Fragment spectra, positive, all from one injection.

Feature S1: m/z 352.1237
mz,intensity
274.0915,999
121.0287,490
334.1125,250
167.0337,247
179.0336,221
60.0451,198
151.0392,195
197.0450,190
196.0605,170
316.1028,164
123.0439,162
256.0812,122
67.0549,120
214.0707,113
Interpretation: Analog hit: Aceneuramic acid | CC(=O)NC(C(O)CC(=O)C(=O)O)C(O)C(O)C(O)CO | [M+H]+ | delta +42.0106 | +C2H2O. So [M+H]+ of C13H21NO10. The formula is firmer than the structure. RT 2.1 min.
Peak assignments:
- 316.1028 = C13H18NO8+
- 214.0707 = C9H12NO5+
- 179.0336 = C9H7O4+
- 167.0337 = C8H7O4+
- 151.0392 = C8H7O3+
- 123.0439 = C7H7O2+
- 121.0287 = C7H5O2+
- 67.0549 = C5H7+
- 60.0451 = C2H6NO+

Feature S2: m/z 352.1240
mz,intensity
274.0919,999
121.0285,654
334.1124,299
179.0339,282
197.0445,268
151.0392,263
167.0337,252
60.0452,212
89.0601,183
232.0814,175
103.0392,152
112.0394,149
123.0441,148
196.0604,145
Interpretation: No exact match. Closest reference: Aceneuramic acid, CC(=O)NC(C(O)CC(=O)C(=O)O)C(O)C(O)C(O)CO ([M+H]+ 310.1133), shifted by +42.0106 (+C2H2O). Likely C13H21NO10, observed as [M+H]+. The link is tentative. RT 2.3 min.
Peak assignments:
- 274.0919 = C11H16NO7+
- 232.0814 = C9H14NO6+
- 179.0339 = C9H7O4+
- 167.0337 = C8H7O4+
- 151.0392 = C8H7O3+
- 123.0441 = C7H7O2+
- 121.0285 = C7H5O2+
- 112.0394 = C5H6NO2+
- 103.0392 = C4H7O3+
- 60.0452 = C2H6NO+

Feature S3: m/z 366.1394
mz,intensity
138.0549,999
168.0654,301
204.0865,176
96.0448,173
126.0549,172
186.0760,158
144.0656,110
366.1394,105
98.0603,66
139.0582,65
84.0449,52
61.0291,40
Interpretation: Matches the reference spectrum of Glycan Lacto-N-biose. Formula C14H25NO11, ion [M+H-H2O]+, structure C(O)C1OC(O)C(NC(C)=O)C(OC2OC(CO)C(O)C(O)C2O)C1O. Isomers are not excluded. Belongs to Organic oxygen compounds > Organooxygen compounds. RT 2.8 min.
Peak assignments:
- 366.1394 = C14H24NO10+ (precursor)
- 204.0865 = C8H14NO5+
- 186.0760 = C8H12NO4+
- 168.0654 = C8H10NO3+
- 144.0656 = C6H10NO3+
- 138.0549 = C7H8NO2+
- 126.0549 = C6H8NO2+
- 98.0603 = C5H8NO+
- 96.0448 = C5H6NO+
- 84.0449 = C4H6NO+

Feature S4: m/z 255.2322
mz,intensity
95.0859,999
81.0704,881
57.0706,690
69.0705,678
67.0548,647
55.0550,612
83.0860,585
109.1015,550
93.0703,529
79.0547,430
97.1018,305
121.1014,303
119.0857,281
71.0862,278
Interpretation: Composition C16H31O2+; not identified further. Class: Fatty Acyls. RT 2.5 min.
Peak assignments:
- 121.1014 = C9H13+
- 119.0857 = C9H11+
- 109.1015 = C8H13+
- 97.1018 = C7H13+
- 95.0859 = C7H11+
- 93.0703 = C7H9+
- 83.0860 = C6H11+
- 81.0704 = C6H9+
- 79.0547 = C6H7+
- 71.0862 = C5H11+
- 69.0705 = C5H9+
- 67.0548 = C5H7+
- 57.0706 = C4H9+
- 55.0550 = C4H7+

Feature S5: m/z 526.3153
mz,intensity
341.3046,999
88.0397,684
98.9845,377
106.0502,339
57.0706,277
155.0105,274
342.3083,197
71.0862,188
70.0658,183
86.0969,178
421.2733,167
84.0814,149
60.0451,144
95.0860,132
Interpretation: Lipid LPS 18:0 (C24H48NO9P, [M+H]+); chains and positions are not fixed. RT 2.5 min.
Peak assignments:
- 421.2733 = C21H42O6P+
- 341.3046 = C21H41O3+
- 155.0105 = C3H8O5P+
- 106.0502 = C3H8NO3+
- 98.9845 = H4O4P+
- 95.0860 = C7H11+
- 88.0397 = C3H6NO2+
- 86.0969 = C5H12N+
- 84.0814 = C5H10N+
- 71.0862 = C5H11+
- 70.0658 = C4H8N+
- 60.0451 = C2H6NO+
- 57.0706 = C4H9+

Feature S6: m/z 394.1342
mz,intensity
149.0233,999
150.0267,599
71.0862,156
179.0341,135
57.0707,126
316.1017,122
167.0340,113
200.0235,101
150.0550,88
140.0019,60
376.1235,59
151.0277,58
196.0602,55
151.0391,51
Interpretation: Composition C15H24NO11+; not identified further. RT 2.0 min.
Peak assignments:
- 376.1235 = C15H22NO10+
- 196.0602 = C9H10NO4+
- 179.0341 = C9H7O4+
- 167.0340 = C8H7O4+
- 151.0391 = C8H7O3+
- 150.0550 = C8H8NO2+
- 149.0233 = C8H5O3+
- 71.0862 = C5H11+
- 57.0707 = C4H9+

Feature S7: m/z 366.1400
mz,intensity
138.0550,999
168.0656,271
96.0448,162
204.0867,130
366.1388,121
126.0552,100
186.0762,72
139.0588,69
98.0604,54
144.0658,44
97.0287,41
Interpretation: [M+H-H2O]+ of C14H25NO11: Gal.beta.1-4GlcNAc, CC(=O)NC1C(O)OC(CO)C(OC2OC(CO)C(O)C(O)C2O)C1O, or an isomer much like it. Class: Organooxygen compounds. RT 2.4 min.
Peak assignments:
- 366.1388 = C14H24NO10+ (precursor)
- 204.0867 = C8H14NO5+
- 186.0762 = C8H12NO4+
- 168.0656 = C8H10NO3+
- 144.0658 = C6H10NO3+
- 138.0550 = C7H8NO2+
- 126.0552 = C6H8NO2+
- 98.0604 = C5H8NO+
- 97.0287 = C5H5O2+
- 96.0448 = C5H6NO+
Candidates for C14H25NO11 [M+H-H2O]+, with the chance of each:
- Gal.beta.1-4GlcNAc, CC(=O)NC1C(O)OC(CO)C(OC2OC(CO)C(O)C(O)C2O)C1O (0.33)
- Glycan Lacto-N-biose, CC(=O)NC1C(O)OC(CO)C(O)C1OC1OC(CO)C(O)C(O)C1O (0.06)
- not listed (0.61)

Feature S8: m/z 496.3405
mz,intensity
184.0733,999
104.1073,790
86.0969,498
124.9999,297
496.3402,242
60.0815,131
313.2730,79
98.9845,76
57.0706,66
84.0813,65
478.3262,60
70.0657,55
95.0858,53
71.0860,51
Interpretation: [M+H]+ of LPC 16:0, C24H50NO7P (rule-based lipid annotation). The spectrum gives chain length, not branching or attachment site. RT 2.8 min.
Peak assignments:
- 496.3402 = C24H51NO7P+ (precursor)
- 184.0733 = C5H15NO4P+
- 124.9999 = C2H6O4P+
- 104.1073 = C5H14NO+
- 98.9845 = H4O4P+
- 95.0858 = C7H11+
- 86.0969 = C5H12N+
- 84.0813 = C5H10N+
- 71.0860 = C5H11+
- 70.0657 = C4H8N+
- 60.0815 = C3H10N+
- 57.0706 = C4H9+

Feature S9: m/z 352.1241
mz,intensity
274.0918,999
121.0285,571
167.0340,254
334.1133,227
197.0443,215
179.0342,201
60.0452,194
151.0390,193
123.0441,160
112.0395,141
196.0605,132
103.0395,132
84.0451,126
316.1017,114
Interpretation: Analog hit: Aceneuramic acid | CC(=O)NC(C(O)CC(=O)C(=O)O)C(O)C(O)C(O)CO | [M+H]+ | delta +42.0106 | +C2H2O. So [M+H]+ of C13H21NO10. Treat the relationship as a lead only. RT 2.5 min.
Peak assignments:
- 334.1133 = C13H20NO9+
- 274.0918 = C11H16NO7+
- 179.0342 = C9H7O4+
- 167.0340 = C8H7O4+
- 151.0390 = C8H7O3+
- 123.0441 = C7H7O2+
- 121.0285 = C7H5O2+
- 112.0395 = C5H6NO2+
- 103.0395 = C4H7O3+
- 84.0451 = C4H6NO+
- 60.0452 = C2H6NO+

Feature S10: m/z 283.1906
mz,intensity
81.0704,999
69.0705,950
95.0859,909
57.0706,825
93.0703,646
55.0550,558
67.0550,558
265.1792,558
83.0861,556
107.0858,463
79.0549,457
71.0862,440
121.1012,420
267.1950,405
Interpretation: Composition C16H27O4+; not identified further. RT 2.7 min.
Peak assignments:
- 121.1012 = C9H13+
- 107.0858 = C8H11+
- 95.0859 = C7H11+
- 93.0703 = C7H9+
- 83.0861 = C6H11+
- 81.0704 = C6H9+
- 79.0549 = C6H7+
- 71.0862 = C5H11+
- 69.0705 = C5H9+
- 67.0550 = C5H7+
- 57.0706 = C4H9+
- 55.0550 = C4H7+

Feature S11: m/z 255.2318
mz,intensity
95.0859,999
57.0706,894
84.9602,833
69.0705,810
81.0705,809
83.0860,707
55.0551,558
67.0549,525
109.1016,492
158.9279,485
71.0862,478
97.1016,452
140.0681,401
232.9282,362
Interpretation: Composition C16H31O2+; not identified further. RT 2.1 min.
Peak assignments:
- 109.1016 = C8H13+
- 97.1016 = C7H13+
- 95.0859 = C7H11+
- 83.0860 = C6H11+
- 81.0705 = C6H9+
- 71.0862 = C5H11+
- 69.0705 = C5H9+
- 67.0549 = C5H7+
- 57.0706 = C4H9+
- 55.0551 = C4H7+

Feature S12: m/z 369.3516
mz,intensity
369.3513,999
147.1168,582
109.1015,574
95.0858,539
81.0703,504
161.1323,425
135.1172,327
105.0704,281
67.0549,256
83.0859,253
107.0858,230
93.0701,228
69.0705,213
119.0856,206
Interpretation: Composition C27H45+; not identified further. Class: Steroids and steroid derivatives. RT 2.0 min.
Peak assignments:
- 369.3513 = C27H45+ (precursor)
- 161.1323 = C12H17+
- 147.1168 = C11H15+
- 135.1172 = C10H15+
- 119.0856 = C9H11+
- 109.1015 = C8H13+
- 107.0858 = C8H11+
- 105.0704 = C8H9+
- 95.0858 = C7H11+
- 93.0701 = C7H9+
- 83.0859 = C6H11+
- 81.0703 = C6H9+
- 69.0705 = C5H9+
- 67.0549 = C5H7+

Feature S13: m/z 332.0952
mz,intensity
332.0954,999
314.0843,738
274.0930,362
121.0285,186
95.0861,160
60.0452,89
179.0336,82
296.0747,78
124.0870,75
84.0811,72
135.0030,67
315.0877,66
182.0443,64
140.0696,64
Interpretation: Best ion formula, uncertain: C11H19NNaO9+. RT 2.1 min.
Peak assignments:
- 332.0954 = C11H19NNaO9+ (precursor)
- 314.0843 = C11H17NNaO8+
- 274.0930 = C11H16NO7+
- 179.0336 = C9H7O4+
- 140.0696 = C5H11NNaO2+
- 121.0285 = C7H5O2+
- 95.0861 = C7H11+
- 84.0811 = C5H10N+
- 60.0452 = C2H6NO+
Candidates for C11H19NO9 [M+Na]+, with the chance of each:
- Aceneuramic acid, CC(=O)NC(C(O)CC(=O)C(=O)O)C(O)C(O)C(O)CO (0.26)
- N-acetylneuraminate, CC(=O)NC1C(O)CC(O)(C(=O)O)OC1C(O)C(O)CO (0.06)
- not listed (0.68)

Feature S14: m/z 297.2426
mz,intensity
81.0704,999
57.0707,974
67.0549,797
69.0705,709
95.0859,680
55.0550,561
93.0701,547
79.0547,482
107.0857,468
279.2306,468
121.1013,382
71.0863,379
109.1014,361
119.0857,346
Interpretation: Composition C18H33O3+; not identified further. RT 2.7 min.
Peak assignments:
- 121.1013 = C9H13+
- 119.0857 = C9H11+
- 109.1014 = C8H13+
- 107.0857 = C8H11+
- 95.0859 = C7H11+
- 93.0701 = C7H9+
- 81.0704 = C6H9+
- 79.0547 = C6H7+
- 71.0863 = C5H11+
- 69.0705 = C5H9+
- 67.0549 = C5H7+
- 57.0707 = C4H9+
- 55.0550 = C4H7+

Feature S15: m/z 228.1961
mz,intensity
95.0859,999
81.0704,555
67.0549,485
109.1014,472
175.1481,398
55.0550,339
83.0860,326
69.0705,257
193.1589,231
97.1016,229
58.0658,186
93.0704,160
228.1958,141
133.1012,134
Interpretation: Composition C13H26NO2+; not identified further. RT 2.7 min.
Peak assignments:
- 228.1958 = C13H26NO2+ (precursor)
- 193.1589 = C13H21O+
- 175.1481 = C13H19+
- 133.1012 = C10H13+
- 109.1014 = C8H13+
- 97.1016 = C7H13+
- 95.0859 = C7H11+
- 93.0704 = C7H9+
- 83.0860 = C6H11+
- 81.0704 = C6H9+
- 69.0705 = C5H9+
- 67.0549 = C5H7+
- 55.0550 = C4H7+

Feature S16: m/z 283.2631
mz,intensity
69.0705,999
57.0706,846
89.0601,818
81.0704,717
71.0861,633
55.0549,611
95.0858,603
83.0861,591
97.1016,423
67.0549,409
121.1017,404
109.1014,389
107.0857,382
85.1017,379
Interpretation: Likely formula C18H34O2 ([M+H]+, ion C18H35O2+). RT 2.0 min.
Peak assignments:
- 121.1017 = C9H13+
- 109.1014 = C8H13+
- 107.0857 = C8H11+
- 97.1016 = C7H13+
- 95.0858 = C7H11+
- 85.1017 = C6H13+
- 83.0861 = C6H11+
- 81.0704 = C6H9+
- 71.0861 = C5H11+
- 69.0705 = C5H9+
- 67.0549 = C5H7+
- 57.0706 = C4H9+
- 55.0549 = C4H7+

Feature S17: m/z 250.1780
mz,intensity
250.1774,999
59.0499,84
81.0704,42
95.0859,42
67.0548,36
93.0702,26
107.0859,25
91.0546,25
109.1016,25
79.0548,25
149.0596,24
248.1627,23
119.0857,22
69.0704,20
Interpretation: Composition C13H25NNaO2+; not identified further. Another ion of the same compound would help confirm this. RT 2.6 min.
Peak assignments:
- 250.1774 = C13H25NNaO2+ (precursor)
- 119.0857 = C9H11+
- 109.1016 = C8H13+
- 107.0859 = C8H11+
- 95.0859 = C7H11+
- 93.0702 = C7H9+
- 91.0546 = C7H7+
- 81.0704 = C6H9+
- 79.0548 = C6H7+
- 69.0704 = C5H9+
- 67.0548 = C5H7+
- 59.0499 = C3H7O+

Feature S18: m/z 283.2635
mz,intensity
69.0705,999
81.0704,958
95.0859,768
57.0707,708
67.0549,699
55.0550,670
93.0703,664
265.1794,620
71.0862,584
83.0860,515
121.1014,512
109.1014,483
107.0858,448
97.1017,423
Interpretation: Tentative: FA 18:1 (C18H34O2, [M+H]+). Class: fatty acid. RT 2.6 min.
Peak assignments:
- 121.1014 = C9H13+
- 109.1014 = C8H13+
- 107.0858 = C8H11+
- 97.1017 = C7H13+
- 95.0859 = C7H11+
- 93.0703 = C7H9+
- 83.0860 = C6H11+
- 81.0704 = C6H9+
- 71.0862 = C5H11+
- 69.0705 = C5H9+
- 67.0549 = C5H7+
- 57.0707 = C4H9+
- 55.0550 = C4H7+

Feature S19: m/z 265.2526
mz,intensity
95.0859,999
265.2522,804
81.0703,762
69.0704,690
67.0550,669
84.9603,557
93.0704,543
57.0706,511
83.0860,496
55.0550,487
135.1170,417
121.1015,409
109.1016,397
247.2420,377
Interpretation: Composition C18H33O+; not identified further. Class: Fatty Acyls. RT 2.0 min.
Peak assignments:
- 265.2522 = C18H33O+ (precursor)
- 247.2420 = C18H31+
- 135.1170 = C10H15+
- 121.1015 = C9H13+
- 109.1016 = C8H13+
- 95.0859 = C7H11+
- 93.0704 = C7H9+
- 83.0860 = C6H11+
- 81.0703 = C6H9+
- 69.0704 = C5H9+
- 67.0550 = C5H7+
- 57.0706 = C4H9+
- 55.0550 = C4H7+

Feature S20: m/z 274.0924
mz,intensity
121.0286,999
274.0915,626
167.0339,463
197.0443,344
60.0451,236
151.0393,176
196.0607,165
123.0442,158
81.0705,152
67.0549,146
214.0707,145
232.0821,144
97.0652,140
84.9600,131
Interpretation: Composition C11H16NO7+; not identified further. Class: Organooxygen compounds. RT 2.5 min.
Peak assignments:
- 274.0915 = C11H16NO7+ (precursor)
- 232.0821 = C9H14NO6+
- 197.0443 = C9H9O5+
- 196.0607 = C9H10NO4+
- 167.0339 = C8H7O4+
- 151.0393 = C8H7O3+
- 123.0442 = C7H7O2+
- 121.0286 = C7H5O2+
- 97.0652 = C6H9O+
- 81.0705 = C6H9+
- 67.0549 = C5H7+
- 60.0451 = C2H6NO+

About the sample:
Sample origin: Mus musculus
MS platform: Q Exactive
Extract: methanol-water (1:1)
Latitude and longitude as deposited: 35.19 N, 97.44 W
Material: heart slices
Method: C8 column, positive mode, Q Exactive
Dataset: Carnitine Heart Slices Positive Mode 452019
